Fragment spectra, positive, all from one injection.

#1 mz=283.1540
219.1380 [100%] "C14H19O2+"; 173.1326 [54%] "C13H17+"; 237.1481 [30%]; 265.1430 [29%]; 121.1015 [29%] "C9H13+"; 175.1483 [28%]; 133.1012 [25%] "C10H13+"; 105.0704 [24%] "C8H9+"; 283.1548 [24%] "C15H23O5+ precursor"; 247.1327 [20%] "C15H19O3+"; 201.1275 [16%] "C14H17O+"; 99.0445 [15%]; 177.1273 [11%] "C12H17O+"; 119.0858 [10%] "C9H11+"; 159.1170 [10%] "C12H15+"; 123.1170 [10%]; 191.1434 [9%] "C13H19O+"; 205.1227 [9%] "C13H17O2+"; 135.1173 [8%] "C10H15+"; 151.1122 [7%] "C10H15O+"; 107.0861 [7%] "C8H11+"; 123.0807 [7%] "C8H11O+"; 93.0704 [6%] "C7H9+"; 163.0754 [6%] "C10H11O2+"; 147.1170 [6%] "C11H15+"; 131.0855 [6%] "C10H11+"; 149.0594 [6%]; 167.1063 [6%] "C10H15O2+"; 95.0858 [6%] "C7H11+"; 149.1320 [6%] "C11H17+"; 177.0907 [5%] "C11H13O2+"; 145.1014 [5%]; 139.1120 [5%] "C9H15O+"; 191.1069 [5%] "C12H15O2+"; 187.1123 [5%]; 221.1539 [5%]
-> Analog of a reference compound (CC(C(=O)O)=C1CCC2(C)CCC(=O)C(C)C2C1=O); mass difference +18.0106, +H2O. Ion formula C15H23O5+. The scaffold is a hypothesis. Retention 502 s.

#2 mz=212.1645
212.1645 [100%] "C12H22NO2+ precursor"; 166.1591 [95%] "C11H20N+"; 149.1326 [65%] "C11H17+"; 93.0706 [35%] "C7H9+"; 83.0862 [31%] "C6H11+"; 107.0858 [27%] "C8H11+"; 81.0705 [22%] "C6H9+"; 194.1544 [19%] "C12H20NO+"; 95.0862 [16%] "C7H11+"; 121.1015 [16%] "C9H13+"; 167.1433 [15%] "C11H19O+"; 184.1696 [15%] "C11H22NO+"; 88.9532 [15%]; 97.0653 [15%] "C6H9O+"; 159.1174 [14%] "C12H15+"; 111.0808 [13%] "C7H11O+"; 96.0814 [12%] "C6H10N+"; 135.1172 [11%] "C10H15+"; 79.0549 [10%] "C6H7+"; 109.1020 [9%] "C8H13+"; 100.0760 [9%] "C5H10NO+"; 141.1391 [7%]; 97.1016 [7%] "C7H13+"; 124.1124 [7%] "C8H14N+"; 194.1273 [6%]; 82.0662 [5%] "C5H8N+"; 85.0655 [5%] "C5H9O+"; 91.0550 [5%] "C7H7+"; 114.0919 [5%] "C6H12NO+"; 86.0604 [5%] "C4H8NO+"; 150.1363 [5%]; 167.1076 [4%] "C10H15O2+"; 83.0498 [4%] "C5H7O+"
-> Composition C12H22NO2+; not identified further. Confidence 1.00. Retention 498 s.

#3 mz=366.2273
331.1907 [100%] "C20H27O4+"; 349.2014 [81%] "C20H29O5+"; 285.1851 [63%] "C19H25O2+"; 349.1636 [52%]; 303.1590 [48%]; 313.1802 [42%] "C20H25O3+"; 303.1955 [38%] "C19H27O3+"; 308.2761 [37%]; 331.1537 [33%]; 295.1693 [33%] "C20H23O2+"; 263.2176 [25%]; 267.1750 [24%] "C19H23O+"; 348.1849 [23%]; 289.1793 [22%]; 271.1690 [22%]; 241.2351 [22%]; 247.1335 [21%] "C15H19O3+"; 107.0857 [20%] "C8H11+"; 126.0527 [20%]; 229.1230 [20%]; 317.1372 [19%]; 271.1331 [19%] "C17H19O3+"; 171.1171 [18%] "C13H15+"; 243.1382 [18%]; 289.1429 [17%]; 173.0961 [17%] "C12H13O+"; 151.0756 [17%] "C9H11O2+"; 185.1328 [16%] "C14H17+"; 285.1493 [16%] "C18H21O3+"; 159.1171 [15%] "C12H15+"; 119.0859 [15%] "C9H11+"; 211.1122 [15%]; 81.0704 [15%] "C6H9+"; 95.0861 [14%] "C7H11+"; 159.0803 [14%] "C11H11O+"; 121.1015 [13%] "C9H13+"
-> Likely formula C20H28O5 ([M+NH4]+, ion C20H32NO5+). Confidence 0.96. Retention 514 s.

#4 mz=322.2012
187.1118 [100%] "C13H15O+"; 305.1753 [32%] "C18H25O4+"; 259.1694 [25%] "C17H23O2+"; 287.1646 [22%] "C18H23O3+"; 159.1169 [17%] "C12H15+"; 322.2027 [16%] "C18H28NO4+ precursor"; 171.1170 [13%] "C13H15+"; 305.1390 [9%]; 241.1577 [6%]; 269.1539 [6%] "C18H21O2+"; 185.1320 [5%]; 189.1280 [5%] "C13H17O+"; 290.1735 [5%]; 304.1612 [5%]; 199.1489 [5%] "C15H19+"; 245.1540 [4%] "C16H21O2+"; 304.1956 [4%]; 287.1291 [4%]; 105.0705 [4%]; 258.1560 [4%]; 259.1344 [4%]; 121.1018 [4%]; 227.1442 [4%]; 157.1016 [4%]; 276.1670 [3%]; 133.1012 [3%]; 245.1173 [3%]; 135.0807 [3%]; 143.0860 [3%]
-> Composition C18H28NO4+; not identified further. Confidence 1.00. Retention 495 s.

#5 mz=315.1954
315.1960 [100%] "C20H27O3+ precursor"; 297.1853 [28%] "C20H25O2+"; 297.1488 [10%]; 269.1543 [10%] "C18H21O2+"; 145.1011 [9%]; 255.1380 [9%] "C17H19O2+"; 187.0763 [7%] "C12H11O2+"; 209.1326 [7%] "C16H17+"; 159.1168 [7%] "C12H15+"; 237.1282 [7%] "C17H17O+"; 227.1434 [7%] "C16H19O+"; 119.0859 [6%] "C9H11+"; 171.1168 [6%] "C13H15+"; 213.1272 [6%] "C15H17O+"; 269.1860 [6%]; 183.1172 [6%] "C14H15+"; 215.1069 [5%] "C14H15O2+"; 251.1446 [5%] "C18H19O+"; 157.1012 [5%]; 211.1124 [5%] "C15H15O+"; 95.0860 [5%] "C7H11+"; 121.1016 [5%] "C9H13+"; 133.1017 [5%] "C10H13+"; 187.1122 [5%] "C13H15O+"; 195.1169 [4%] "C15H15+"; 241.1220 [4%]; 173.0966 [4%] "C12H13O+"; 199.1118 [4%] "C14H15O+"; 107.0860 [4%] "C8H11+"; 169.1016 [4%] "C13H13+"; 223.1488 [4%] "C17H19+"; 147.1171 [4%] "C11H15+"; 279.1745 [4%] "C20H23O+"; 197.1329 [4%] "C15H17+"; 251.1805 [4%] "C19H23+"; 81.0705 [4%] "C6H9+"
-> Composition C20H27O3+; not identified further. Confidence 1.00. Retention 501 s.

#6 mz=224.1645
224.1646 [100%] "C13H22NO2+ precursor"; 138.0914 [47%] "C8H12NO+"; 206.1541 [42%] "C13H20NO+"; 110.0605 [17%] "C6H8NO+"; 164.1069 [14%] "C10H14NO+"; 110.0968 [5%] "C7H12N+"; 136.0760 [3%] "C8H10NO+"; 178.1223 [3%] "C11H16NO+"; 113.9637 [3%]; 152.1077 [2%] "C9H14NO+"; 150.0912 [2%] "C9H12NO+"; 163.0992 [2%]; 155.9748 [2%]; 141.9586 [2%]
-> Composition C13H22NO2+; not identified further. Confidence 1.00. Retention 494 s.

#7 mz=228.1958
95.0861 [100%] "C7H11+"; 175.1482 [66%] "C13H19+"; 109.1016 [63%] "C8H13+"; 81.0705 [42%] "C6H9+"; 83.0862 [32%] "C6H11+"; 193.1588 [25%] "C13H21O+"; 97.1017 [25%] "C7H13+"; 133.1013 [22%] "C10H13+"; 119.0858 [16%] "C9H11+"; 147.1169 [13%] "C11H15+"; 93.0704 [12%] "C7H9+"; 228.1961 [10%] "C13H26NO2+ precursor"; 151.1483 [10%] "C11H19+"; 111.0809 [10%] "C7H11O+"; 97.0653 [9%] "C6H9O+"; 107.0860 [8%] "C8H11+"; 123.1171 [8%] "C9H15+"; 137.0964 [7%]; 105.0704 [7%] "C8H9+"; 149.1327 [7%] "C11H17+"; 211.1694 [7%] "C13H23O2+"; 91.0548 [6%] "C7H7+"; 135.1170 [6%] "C10H15+"; 85.0653 [6%] "C5H9O+"; 79.0549 [6%] "C6H7+"; 121.1014 [6%] "C9H13+"; 123.0807 [5%] "C8H11O+"; 75.0270 [5%]; 151.1117 [4%]; 111.1171 [3%]; 129.0910 [3%]
-> Composition C13H26NO2+; not identified further. Class: Fatty Acyls. Confidence 1.00. Retention 494 s.

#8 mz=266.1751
234.1490 [100%] "C14H20NO2+"; 266.1752 [95%] "C15H24NO3+ precursor"; 136.0759 [12%] "C8H10NO+"; 192.1384 [12%] "C12H18NO+"; 177.1151 [8%]; 99.0810 [8%] "C6H11O+"; 176.1071 [7%] "C11H14NO+"
-> Composition C15H24NO3+; not identified further. Confidence 1.00. Retention 509 s.

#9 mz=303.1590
303.1600 [100%] "C18H23O4+ precursor"; 285.1496 [54%] "C18H21O3+"; 257.1544 [48%] "C17H21O2+"; 243.1377 [35%]; 285.1855 [29%]; 239.1437 [24%] "C17H19O+"; 157.1012 [24%]; 187.1114 [23%] "C13H15O+"; 183.1164 [22%] "C14H15+"; 211.1484 [22%] "C16H19+"; 171.1171 [22%] "C13H15+"; 197.1325 [20%] "C15H17+"; 229.1219 [18%]; 267.1388 [18%] "C18H19O2+"; 173.0959 [18%] "C12H13O+"; 145.1010 [17%]; 285.1141 [17%]; 173.1323 [17%] "C13H17+"; 105.0703 [17%] "C8H9+"; 133.1013 [17%] "C10H13+"; 161.0959 [16%] "C11H13O+"; 215.1069 [16%] "C14H15O2+"; 185.1328 [15%] "C14H17+"; 215.1432 [15%] "C15H19O+"; 201.1278 [15%] "C14H17O+"; 225.1287 [15%] "C16H17O+"; 119.0861 [15%] "C9H11+"; 201.0916 [15%] "C13H13O2+"; 95.0860 [15%] "C7H11+"; 185.0961 [15%] "C13H13O+"; 159.1164 [14%] "C12H15+"; 199.1483 [14%] "C15H19+"; 229.1581 [14%]; 121.1012 [14%] "C9H13+"; 199.1123 [14%] "C14H15O+"; 107.0859 [13%] "C8H11+"
-> Composition C18H23O4+; not identified further. Confidence 1.00. Retention 500 s.

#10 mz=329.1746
329.1750 [100%] "C20H25O4+ precursor"; 311.1643 [29%] "C20H23O3+"; 283.1702 [21%] "C19H23O2+"; 269.1543 [16%] "C18H21O2+"; 240.2315 [15%]; 265.1594 [13%] "C19H21O+"; 159.1173 [13%] "C12H15+"; 157.1022 [12%]; 183.1172 [12%] "C14H15+"; 145.1017 [12%]; 227.1073 [10%] "C15H15O2+"; 311.2001 [10%]; 199.1124 [10%] "C14H15O+"; 171.1177 [10%] "C13H15+"; 209.1331 [9%] "C16H17+"; 143.0861 [9%] "C11H11+"; 147.0807 [9%] "C10H11O+"; 293.1548 [9%] "C20H21O2+"; 119.0859 [9%] "C9H11+"; 241.1597 [9%] "C17H21O+"; 109.0653 [9%] "C7H9O+"; 131.0860 [9%] "C10H11+"; 95.0862 [9%] "C7H11+"; 123.0810 [8%] "C8H11O+"; 109.1018 [8%] "C8H13+"; 251.1431 [8%] "C18H19O+"; 197.1322 [8%] "C15H17+"; 195.1178 [8%] "C15H15+"; 175.0761 [8%] "C11H11O2+"; 169.1016 [8%] "C13H13+"; 189.0915 [8%] "C12H13O2+"; 83.0498 [7%] "C5H7O+"; 225.1282 [7%] "C16H17O+"; 237.1281 [7%] "C17H17O+"; 121.1018 [7%] "C9H13+"; 269.1185 [7%] "C17H17O3+"
-> Composition C20H25O4+; not identified further. Confidence 1.00. Retention 512 s.

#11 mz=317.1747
317.1751 [100%] "C19H25O4+ precursor"; 271.1698 [57%] "C18H23O2+"; 299.1647 [51%] "C19H23O3+"; 157.1013 [27%]; 257.1539 [26%] "C17H21O2+"; 171.1170 [23%] "C13H15+"; 183.1169 [23%] "C14H15+"; 299.1286 [21%]; 239.1439 [21%] "C17H19O+"; 197.1332 [21%] "C15H17+"; 159.1167 [20%] "C12H15+"; 281.1539 [20%] "C19H21O2+"; 225.1635 [20%]; 211.1490 [19%] "C16H19+"; 253.1586 [19%] "C18H21O+"; 299.2006 [19%]; 229.1230 [18%] "C15H17O2+"; 107.0861 [18%] "C8H11+"; 133.1013 [18%] "C10H13+"; 145.1012 [18%]; 173.0958 [17%] "C12H13O+"; 105.0702 [17%] "C8H9+"; 211.1112 [17%]; 215.1070 [17%] "C14H15O2+"; 271.1338 [17%] "C17H19O3+"; 119.0857 [16%] "C9H11+"; 213.1275 [16%] "C15H17O+"; 95.0861 [15%] "C7H11+"; 199.1114 [15%] "C14H15O+"; 131.0859 [15%] "C10H11+"; 187.1120 [15%] "C13H15O+"; 185.1330 [14%] "C14H17+"; 229.1589 [14%] "C16H21O+"; 243.1386 [14%] "C16H19O2+"; 121.1019 [14%] "C9H13+"; 169.1019 [14%] "C13H13+"
-> Composition C19H25O4+; not identified further. Confidence 1.00. Retention 506 s.

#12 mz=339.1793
339.1810 [100%] "C18H27O6+ precursor"; 121.1016 [15%] "C9H13+"; 95.0862 [14%] "C7H11+"; 133.1012 [14%] "C10H13+"; 159.1168 [14%] "C12H15+"; 139.0753 [12%] "C8H11O2+"; 145.1014 [12%]; 119.0859 [12%] "C9H11+"; 107.0859 [12%] "C8H11+"; 275.2009 [12%]; 173.0962 [12%] "C12H13O+"; 173.1324 [11%] "C13H17+"; 243.1378 [11%] "C16H19O2+"; 147.1167 [11%] "C11H15+"; 135.1171 [11%] "C10H15+"; 322.1736 [11%]; 303.1953 [10%]; 175.1120 [10%] "C12H15O+"; 123.0808 [10%] "C8H11O+"; 285.1852 [10%]; 181.1228 [10%] "C11H17O2+"; 187.1117 [10%] "C13H15O+"; 157.1014 [9%]; 143.0855 [9%] "C11H11+"; 261.1490 [9%] "C16H21O3+"; 163.1124 [9%] "C11H15O+"; 183.1171 [9%] "C14H15+"; 215.1436 [9%] "C15H19O+"; 321.1718 [9%]; 109.1016 [9%] "C8H13+"; 307.1538 [9%]; 247.1695 [8%] "C16H23O2+"; 187.1486 [8%] "C14H19+"; 233.1543 [8%] "C15H21O2+"; 201.1273 [8%] "C14H17O+"; 191.1068 [8%] "C12H15O2+"
-> Composition C18H27O6+; not identified further. Another ion of the same compound would help confirm this. Confidence 0.97. Retention 510 s.

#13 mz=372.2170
372.2176 [100%] "C22H30NO4+ precursor"; 354.2071 [20%] "C22H28NO3+"; 336.1962 [10%] "C22H26NO2+"; 326.2123 [5%] "C21H28NO2+"; 199.1486 [4%] "C15H19+"; 308.2004 [3%]; 270.1125 [2%] "C16H16NO3+"; 318.1844 [2%]; 290.1906 [2%] "C21H24N+"; 323.1508 [2%]; 107.0861 [2%] "C8H11+"; 177.1640 [2%] "C13H21+"; 252.1021 [2%]; 95.0860 [1%] "C7H11+"; 337.2016 [1%]; 119.0860 [1%] "C9H11+"; 337.1647 [1%]; 157.1017 [1%]; 319.1919 [1%] "C19H27O4+"; 133.1016 [1%] "C10H13+"; 121.1017 [1%] "C9H13+"; 280.1355 [1%]; 109.1016 [1%] "C8H13+"; 258.1122 [1%]; 124.0760 [1%] "C7H10NO+"; 135.1173 [1%] "C10H15+"; 292.2068 [1%] "C21H26N+"; 344.2234 [1%] "C21H30NO3+"; 217.1226 [1%] "C14H17O2+"; 254.1176 [1%] "C16H16NO2+"; 226.0869 [1%] "C14H12NO2+"; 177.0915 [1%] "C11H13O2+"; 295.1541 [1%]; 218.0818 [1%] "C12H12NO3+"; 291.1956 [1%] "C18H27O3+"; 240.1027 [1%] "C15H14NO2+"
-> Composition C22H30NO4+; not identified further. Confidence 1.00. Retention 493 s.

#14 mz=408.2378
373.2016 [100%] "C22H29O5+"; 391.2172 [76%]; 391.1679 [64%]; 327.1960 [64%] "C21H27O3+"; 355.1907 [60%] "C22H27O4+"; 373.1632 [49%]; 345.1693 [45%]; 345.2036 [40%]; 95.0859 [32%] "C7H11+"; 327.1592 [29%] "C20H23O4+"; 285.1490 [28%]; 119.0855 [28%] "C9H11+"; 171.1173 [28%] "C13H15+"; 313.1427 [27%]; 313.1799 [26%] "C20H25O3+"; 299.1646 [26%] "C19H23O3+"; 157.1014 [25%]; 107.0861 [25%] "C8H11+"; 331.1548 [25%] "C19H23O5+"; 359.1486 [25%]; 309.1862 [24%] "C21H25O2+"; 161.0962 [24%] "C11H13O+"; 93.0706 [23%] "C7H9+"; 285.1858 [23%] "C19H25O2+"; 331.1923 [21%] "C20H27O4+"; 341.1745 [21%]; 147.1173 [21%] "C11H15+"; 133.1017 [21%] "C10H13+"; 359.1865 [21%] "C21H27O5+"; 229.1232 [20%] "C15H17O2+"; 183.1172 [19%] "C14H15+"; 121.1017 [19%] "C9H13+"; 189.0912 [19%] "C12H13O2+"; 217.1229 [19%] "C14H17O2+"; 145.1015 [19%]; 267.1392 [19%]
-> Likely formula C22H30O6 ([M+NH4]+, ion C22H34NO6+). Confidence 0.94. Retention 500 s.

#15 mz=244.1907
212.1646 [100%] "C12H22NO2+"; 149.1326 [27%] "C11H17+"; 166.1591 [21%] "C11H20N+"; 167.1431 [13%] "C11H19O+"; 194.1541 [10%] "C12H20NO+"; 83.0861 [8%] "C6H11+"; 93.0704 [7%] "C7H9+"; 81.0705 [7%] "C6H9+"; 107.0860 [6%] "C8H11+"; 159.1169 [6%] "C12H15+"; 184.1698 [5%] "C11H22NO+"; 121.1014 [5%] "C9H13+"; 177.1273 [4%] "C12H17O+"; 97.0653 [4%]; 95.0861 [4%]; 111.0808 [3%]
-> Likely formula C13H25NO3 ([M+H]+, ion C13H26NO3+). Class: Fatty Acyls. Confidence 1.00. Retention 498 s.

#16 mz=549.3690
549.3694 [100%] "C34H49N2O4+ precursor"; 461.3528 [51%] "C31H45N2O+"; 487.3695 [16%] "C33H47N2O+"; 214.1594 [11%] "C15H20N+"; 229.1832 [8%] "C16H23N+•"; 95.0861 [4%] "C7H11+"; 97.0655 [4%] "C6H9O+"; 107.0859 [4%] "C8H11+"; 121.1014 [4%] "C9H13+"; 157.1015 [4%]; 81.0704 [4%] "C6H9+"; 119.0859 [3%] "C9H11+"; 95.0500 [3%] "C6H7O+"; 109.1016 [3%] "C8H13+"; 109.0654 [3%] "C7H9O+"; 199.1115 [3%] "C14H15O+"; 161.0968 [3%] "C11H13O+"; 133.1017 [3%] "C10H13+"; 147.1170 [3%] "C11H15+"; 185.1338 [3%] "C14H17+"; 165.0916 [3%] "C10H13O2+"; 105.0702 [3%] "C8H9+"; 175.1120 [3%] "C12H15O+"; 531.3545 [3%]; 213.1288 [2%] "C15H17O+"; 99.0446 [2%] "C5H7O2+"; 111.0809 [2%] "C7H11O+"; 216.1749 [2%] "C15H22N+"; 193.1243 [2%]; 229.1255 [2%]; 159.1179 [2%] "C12H15+"; 163.0751 [2%] "C10H11O2+"; 223.1113 [2%]; 514.2439 [2%]; 299.1251 [2%]; 325.3102 [2%]
-> Level 4: C34H49N2O4+. Retention 517 s.

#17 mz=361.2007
361.2007 [100%] "C21H29O5+ precursor"; 343.1915 [60%] "C21H27O4+"; 297.1852 [34%] "C20H25O2+"; 343.1531 [32%]; 315.1648 [32%]; 315.1956 [31%] "C20H27O3+"; 283.1694 [30%] "C19H23O2+"; 269.1541 [28%] "C18H21O2+"; 325.1801 [27%] "C21H25O3+"; 107.0860 [26%] "C8H11+"; 123.0803 [24%] "C8H11O+"; 255.1368 [23%]; 297.1487 [22%] "C19H21O3+"; 301.1797 [22%]; 173.0965 [22%] "C12H13O+"; 157.1010 [22%]; 195.1172 [22%] "C15H15+"; 241.1238 [21%] "C16H17O2+"; 171.1166 [21%] "C13H15+"; 283.1334 [21%] "C18H19O3+"; 145.1012 [20%]; 159.1170 [20%] "C12H15+"; 199.1123 [20%] "C14H15O+"; 109.0653 [20%] "C7H9O+"; 147.1173 [20%] "C11H15+"; 197.1331 [19%] "C15H17+"; 213.1276 [19%] "C15H17O+"; 287.1646 [19%] "C18H23O3+"; 209.1330 [19%] "C16H17+"; 95.0861 [18%] "C7H11+"; 211.1125 [18%] "C15H15O+"; 223.1485 [18%] "C17H19+"; 239.1433 [17%] "C17H19O+"; 159.0809 [17%] "C11H11O+"; 251.1435 [16%] "C18H19O+"; 173.1329 [16%] "C13H17+"
-> Composition C21H29O5+; not identified further. Confidence 1.00. Retention 496 s.

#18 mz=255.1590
195.1381 [100%] "C12H19O2+"; 109.1016 [19%] "C8H13+"; 139.0755 [14%] "C8H11O2+"; 149.1326 [13%] "C11H17+"; 151.1482 [12%] "C11H19+"; 167.1433 [8%] "C11H19O+"; 255.1597 [8%] "C14H23O4+ precursor"; 95.0861 [7%] "C7H11+"; 137.0961 [6%] "C9H13O+"; 135.0809 [6%] "C9H11O+"; 125.0964 [5%] "C8H13O+"; 107.0860 [5%] "C8H11+"; 193.1586 [4%]; 191.1438 [3%]; 153.0915 [3%]; 111.0808 [3%]
-> Likely formula C14H22O4 ([M+H]+, ion C14H23O4+). Confidence 0.91. Retention 504 s.

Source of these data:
Source given for the study: environmental samples
Acquired on: Q Exactive
Preparation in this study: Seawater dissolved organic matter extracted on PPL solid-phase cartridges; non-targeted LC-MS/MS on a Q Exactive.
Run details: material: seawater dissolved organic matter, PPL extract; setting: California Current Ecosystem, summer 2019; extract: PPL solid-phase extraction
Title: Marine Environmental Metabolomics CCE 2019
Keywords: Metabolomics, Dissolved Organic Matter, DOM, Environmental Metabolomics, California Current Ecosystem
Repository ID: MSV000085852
